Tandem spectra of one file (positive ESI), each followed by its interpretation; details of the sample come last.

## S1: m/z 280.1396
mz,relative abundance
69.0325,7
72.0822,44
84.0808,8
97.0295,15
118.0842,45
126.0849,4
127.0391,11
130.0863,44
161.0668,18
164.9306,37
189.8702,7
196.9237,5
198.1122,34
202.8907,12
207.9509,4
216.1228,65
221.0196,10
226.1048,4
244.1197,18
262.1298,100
C11H22NO7+; most likely C11H21NO7 as [M+H]+. No structure assigned. Confidence 0.94. Elutes at 2.0 min.
Chance of each structure for C11H21NO7 [M+H]+: N-(1-Deoxy-1-fructosyl)valine, CC(C)C(NCC1(O)OC(CO)C(O)C1O)C(=O)O: 0.15 | CC(C)C(NCC(=O)C(O)C(O)C(O)CO)C(=O)O: 0.08 | N-(1-deoxy-fructopyranos-1-yl)-valine betaine, CC(C)C(NCC1(O)OCC(O)C(O)C1O)C(=O)O: 0.07 | something else: 0.70
Peak formulas, by exact mass: 69.0325: C4H5O+ | 72.0822: C4H10N+ | 84.0808: C5H10N+ | 97.0295: C5H5O2+ | 127.0391: C6H7O3+ | 130.0863: C6H12NO2+ | 198.1122: C10H16NO3+ (CH6O4 lost) | 216.1228: C10H18NO4+ (CH2O2 + H2O lost) | 244.1197: C11H18NO5+ (2 H2O lost) | 262.1298: C11H20NO6+ (H2O lost)

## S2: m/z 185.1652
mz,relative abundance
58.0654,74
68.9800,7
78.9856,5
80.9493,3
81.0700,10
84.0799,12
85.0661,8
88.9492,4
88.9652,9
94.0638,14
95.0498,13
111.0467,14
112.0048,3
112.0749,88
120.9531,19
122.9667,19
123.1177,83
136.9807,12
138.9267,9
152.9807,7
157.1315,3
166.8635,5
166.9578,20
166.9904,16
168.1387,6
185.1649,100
Ion formula C10H21N2O+; adduct and structure open. Confidence 1.00. Elutes at 2.7 min.
Peak formulas, by exact mass: 58.0654: C3H8N+ | 81.0700: C6H9+ | 84.0799: C5H10N+ | 85.0661: C5H9O+ | 95.0498: C6H7O+ (C4H14N2 lost) | 112.0749: C6H10NO+ (C4H11N lost) | 123.1177: C9H15+ (CH6N2O lost) | 168.1387: C10H18NO+ (NH3 lost) | 185.1649: C10H21N2O+ (precursor)

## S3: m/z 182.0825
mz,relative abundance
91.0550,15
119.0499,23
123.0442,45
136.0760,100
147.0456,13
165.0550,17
Ion formula C9H12NO3+; adduct and structure open. Confidence 1.00. Elutes at 2.8 min.
Peak formulas, by exact mass: 91.0550: C7H7+ (C2H5NO3 lost) | 119.0499: C8H7O+ (CH5NO2 lost) | 123.0442: C7H7O2+ (C2H5NO lost) | 136.0760: C8H10NO+ (CH2O2 lost) | 147.0456: C9H7O2+ (H2O + NH3 lost) | 165.0550: C9H9O3+ (NH3 lost)

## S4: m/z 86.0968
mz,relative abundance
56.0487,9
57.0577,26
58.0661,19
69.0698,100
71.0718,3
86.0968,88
C5H12N+; most likely C5H11N as [M+H]+. No structure assigned. Confidence 0.82. Elutes at 2.8 min.
Peak formulas, by exact mass: 56.0487: C3H6N+ (C2H6 lost) | 58.0661: C3H8N+ (C2H4 lost) | 69.0698: C5H9+ (NH3 lost) | 86.0968: C5H12N+ (precursor)

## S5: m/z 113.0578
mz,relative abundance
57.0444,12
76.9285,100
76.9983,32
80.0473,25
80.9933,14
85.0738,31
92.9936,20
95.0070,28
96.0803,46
Unassigned. Elutes at 2.5 min.

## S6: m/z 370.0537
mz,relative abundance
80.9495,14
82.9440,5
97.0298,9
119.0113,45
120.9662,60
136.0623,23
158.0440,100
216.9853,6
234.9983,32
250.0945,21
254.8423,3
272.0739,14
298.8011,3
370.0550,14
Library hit: adenosine 5'-monophosphate; C10H14N5O7P; [M+Na]+; Nc1ncnc2c1ncn2C1OC(COP(=O)(O)O)C(O)C1O. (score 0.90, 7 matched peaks). Elutes at 2.1 min.
Peak formulas, by exact mass: 97.0298: C5H5O2+ | 370.0550: C10H14N5NaO7P+ (precursor)

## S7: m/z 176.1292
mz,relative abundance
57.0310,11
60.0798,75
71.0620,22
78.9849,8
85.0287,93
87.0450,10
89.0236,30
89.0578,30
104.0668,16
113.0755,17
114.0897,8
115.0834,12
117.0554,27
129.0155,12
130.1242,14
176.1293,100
Ion formula C8H18NO3+; adduct and structure open. Confidence 1.00. Elutes at 1.5 min.
Chance of each structure for C8H18NO3 [M]+: (3-carboxy-3-methoxypropyl)-trimethylazanium, COC(CC[N+](C)(C)C)C(=O)O: 0.14 | COC(=O)C(O)CC[N+](C)(C)C (in silico): 0.06 | something else: 0.80
Peak formulas, by exact mass: 60.0798: C3H10N+ | 85.0287: C4H5O2+ (C4H13NO lost) | 87.0450: C4H7O2+ (C4H11NO lost) | 89.0236: C3H5O3+ (C5H13N lost) | 117.0554: C5H9O3+ (C3H9N lost) | 130.1242: C7H16NO+ (CH2O2 lost) | 176.1293: C8H18NO3+ (precursor)

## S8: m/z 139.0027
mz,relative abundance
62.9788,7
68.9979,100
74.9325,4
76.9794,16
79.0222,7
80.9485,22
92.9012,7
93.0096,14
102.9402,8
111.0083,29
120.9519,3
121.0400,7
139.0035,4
Ion formula C6H3O4+; adduct and structure open. Confidence 1.00. Elutes at 2.4 min.
Chance of each structure: 3-hydroxy-7-oxabicyclo[4.1.0]hepta-1(6),3-diene-2,5-dione, O=c1cc(O)c(=O)c2oc1=2 as [M+H]+: 0.05 | 2-hydroxy-6-oxopyran-4-carboxylic acid, O=C(O)c1cc(O)oc(=O)c1 as [M+H-H2O]+: 0.04 | 4-hydroxy-6-oxopyran-3-carboxylic acid, O=C(O)c1coc(=O)cc1O as [M+H-H2O]+: 0.04 | cyclohex-5-ene-1,2,3,4-tetrone, O=c1ccc(=O)c(=O)c1=O as [M+H]+: 0.03 | 4-hydroxy-6-oxopyran-2-carboxylic acid, O=C(O)c1cc(O)cc(=O)o1 as [M+H-H2O]+: 0.03 | something else: 0.81
Peak formulas, by exact mass: 68.9979: C3HO2+ (C3H2O2 lost) | 111.0083: C5H3O3+ (CO lost) | 139.0035: C6H3O4+ (precursor)

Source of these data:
Sample origin: Mus musculus
Acquired on: 6545 Q-TOF LC/MS
Study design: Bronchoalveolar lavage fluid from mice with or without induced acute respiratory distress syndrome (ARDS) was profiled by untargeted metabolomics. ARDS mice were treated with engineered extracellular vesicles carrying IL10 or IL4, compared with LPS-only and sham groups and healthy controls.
Run details: health: ARDS model; extract: chloroform-methanol-water (1:3:1); material: bronchoalveolar lavage fluid; latitude and longitude as deposited: 40.00 N, 83.02 W; treatment: LPS ARDS plus IL10 engineered EVs
Project: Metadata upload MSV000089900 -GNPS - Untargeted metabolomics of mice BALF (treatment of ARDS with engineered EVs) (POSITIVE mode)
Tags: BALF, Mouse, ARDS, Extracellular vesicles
